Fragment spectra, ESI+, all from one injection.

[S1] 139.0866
97.0385 83 C4H5N2O+
108.0638 80
109.0772 190 C6H9N2+
113.9627 80
121.0753 228 C7H9N2+
125.9589 62
130.9657 124
139.0868 999 precursor
ID: C7H11N2O+; most likely C7H10N2O as [M+H]+. No structure assigned. Eluted at 11.2 min.
Ranked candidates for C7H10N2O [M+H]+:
- 2-(6-methylpyrazin-2-yl)ethanol, Cc1cncc(CCO)n1, p=11%
- 2-pyrimidin-2-ylpropan-1-ol, CC(CO)c1ncccn1, p=4%
- 3-(1H-imidazol-2-yl)but-3-en-1-ol, C=C(CCO)c1ncc[nH]1, p=4%
- something else, p=81%

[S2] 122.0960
79.0538 44 C6H7+
89.9411 42
90.9410 52
99.9442 176
105.0491 54
105.0696 999 C8H9+
110.0108 56
110.0425 74
113.9613 110
116.9881 56
117.9555 66
118.9632 46
119.0155 124
122.0976 254 precursor
ID: The ion is C8H12N+. Class: Benzene and substituted derivatives. Eluted at 10.5 min.

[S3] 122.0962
79.0529 61 C6H7+
80.9800 84
98.0053 72
99.9493 176
100.0746 61
100.9489 43
105.0466 66
105.0696 999 C8H9+
113.9530 64
115.9440 49
122.0964 202 precursor
ID: The ion is C8H12N+. Eluted at 10.5 min.

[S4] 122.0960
79.0543 58 C6H7+
83.0611 33
92.0609 56
95.0428 37
98.0069 58
103.0543 33
105.0688 999 C8H9+
106.0785 40
113.9657 32
122.0940 116
ID: The ion is C8H12N+. Class: Benzene and substituted derivatives. Eluted at 11.4 min.

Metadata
Organism listed for the study: Escherichia coli
MS platform: maXis 4G
Extract: solid-phase extraction, methanol eluate
Material: culture supernatant
Medium: tryptic soy broth
Title: AMG Bloom Attack
Accession: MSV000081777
